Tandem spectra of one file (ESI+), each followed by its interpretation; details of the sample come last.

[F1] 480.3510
(60.081 : 4)
(86.097 : 43) <C5H12N+>
(98.985 : 10) <H4O4P+>
(104.107 : 100) <C5H14NO+>
(105.111 : 4)
(107.083 : 5) <C8H11+>
(124.999 : 72) <C2H6O4P+>
(127.149 : 3)
(165.088 : 4)
(167.067 : 4)
(181.025 : 14) <C5H10O5P+>
(184.073 : 92)
(185.075 : 6)
(186.080 : 3)
(240.100 : 14)
(241.103 : 4)
(478.284 : 6)
(480.348 : 31)
Annotation: C24H51NO6P+; most likely C24H50NO6P as [M+H]+. No structure assigned. Observed at 401 s.

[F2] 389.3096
(93.069 : 55) <C7H9+>
(95.085 : 96) <C7H11+>
(105.070 : 63) <C8H9+>
(107.085 : 77) <C8H11+>
(109.101 : 60) <C8H13+>
(119.085 : 69) <C9H11+>
(121.101 : 98) <C9H13+>
(133.101 : 84) <C10H13+>
(135.117 : 98) <C10H15+>
(147.116 : 100) <C11H15+>
(149.133 : 91) <C11H17+>
(159.116 : 56) <C12H15+>
(161.132 : 85) <C12H17+>
(163.147 : 49) <C12H19+>
(175.147 : 59) <C13H19+>
(201.163 : 72) <C15H21+>
(215.180 : 88) <C16H23+>
(371.295 : 63) <C25H39O2+ (loss of H2O)>
Annotation: The ion is C25H41O3+. Class: Steroids and steroid derivatives. Observed at 412 s.

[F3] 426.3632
(71.085 : 3)
(84.080 : 2)
(85.028 : 100) <C4H5O2+>
(86.031 : 3)
(95.084 : 2)
(97.101 : 6) <C7H13+>
(121.101 : 2)
(129.076 : 2)
(144.102 : 16) <C7H14NO2+>
(149.132 : 3)
(367.283 : 3)
(426.359 : 26) <precursor>
Annotation: The ion is C25H48NO4+. Observed at 418 s.

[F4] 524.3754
(104.107 : 34) <C5H14NO+>
(163.150 : 6)
(175.150 : 6)
(184.073 : 100)
(185.079 : 9)
(194.935 : 8)
(258.110 : 7)
(341.307 : 30)
(342.308 : 8)
(354.298 : 8) <C21H40NO3+>
(524.372 : 16) <precursor>
Annotation: The ion is C26H55NO7P+. Observed at 427 s.

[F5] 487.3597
(97.066 : 5) <C6H9O+>
(107.048 : 4) <C7H7O+>
(118.065 : 5) <C8H8N+>
(132.080 : 16) <C9H10N+>
(135.116 : 5) <C10H15+>
(144.080 : 7) <C10H10N+>
(146.030 : 5)
(146.061 : 22) <C9H8NO+>
(159.091 : 38) <C10H11N2+>
(160.093 : 5)
(188.070 : 100) <C11H10NO2+>
(189.074 : 11)
(205.097 : 25) <C11H13N2O2+>
(329.253 : 4)
(339.225 : 10) <C18H31N2O4+>
(357.231 : 6)
(358.245 : 5)
Annotation: C29H47N2O4+; most likely C29H46N2O4 as [M+H]+. No structure assigned. Observed at 428 s.
Structure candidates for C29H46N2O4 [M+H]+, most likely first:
  CCCCCCC(O)CCCCCCCCCCC(=O)NC(Cc1c[nH]c2ccccc12)C(=O)O (in silico): 9%
  CCCCCCCCCC(O)CCCCCCCC(=O)NC(Cc1c[nH]c2ccccc12)C(=O)O (in silico): 6%
  CCCCCCCC(O)CCCCCCCCCC(=O)NC(Cc1c[nH]c2ccccc12)C(=O)O (in silico): 5%
  something else: 80%

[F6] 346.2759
(306.280 : 4) <C20H36NO+ (loss of HNaO)>
(307.287 : 7)
(339.221 : 4)
(346.272 : 100) <precursor>
Annotation: The ion is C20H37NNaO2+. Another ion of the same compound would help confirm this. Observed at 432 s.

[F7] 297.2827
(67.055 : 21) <C5H7+>
(69.070 : 66) <C5H9+>
(79.054 : 53) <C6H7+>
(81.070 : 62) <C6H9+>
(83.049 : 13) <C5H7O+>
(83.085 : 53) <C6H11+>
(91.054 : 29) <C7H7+>
(93.070 : 100) <C7H9+>
(95.085 : 65) <C7H11+>
(97.064 : 47) <C6H9O+>
(97.100 : 35) <C7H13+>
(105.070 : 11) <C8H9+>
(107.085 : 74) <C8H11+>
(109.101 : 35) <C8H13+>
(111.080 : 23) <C7H11O+>
(121.101 : 70) <C9H13+>
(135.117 : 61) <C10H15+>
(149.133 : 30) <C11H17+>
Annotation: The ion is C19H37O2+. Class: Fatty Acyls. Observed at 487 s.

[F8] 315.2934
(69.069 : 68) <C5H9+>
(79.054 : 52) <C6H7+>
(81.069 : 66) <C6H9+>
(83.086 : 67) <C6H11+>
(93.070 : 95) <C7H9+>
(95.085 : 100) <C7H11+>
(97.065 : 50) <C6H9O+>
(97.100 : 64) <C7H13+>
(107.085 : 88) <C8H11+>
(109.101 : 44) <C8H13+>
(111.080 : 38) <C7H11O+>
(111.117 : 22) <C8H15+>
(121.101 : 88) <C9H13+>
(123.117 : 26) <C9H15+>
(135.117 : 96) <C10H15+>
(149.132 : 44) <C11H17+>
(163.148 : 27) <C12H19+>
(247.240 : 18) <C18H31+ (loss of CH8O3)>
Annotation: C19H39O3+; most likely C19H38O3 as [M+H]+. No structure assigned. Observed at 488 s.

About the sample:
Source: Homo sapiens
MS platform: maXis
Study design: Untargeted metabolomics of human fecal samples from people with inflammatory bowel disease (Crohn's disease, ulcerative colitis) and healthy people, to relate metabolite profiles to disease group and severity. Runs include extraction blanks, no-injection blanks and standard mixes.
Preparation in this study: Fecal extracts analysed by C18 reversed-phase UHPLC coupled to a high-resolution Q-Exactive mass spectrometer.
Clinical group: Crohn's disease
Material: feces
Dataset: IBD Severity Part 2 Human Samples
Accession: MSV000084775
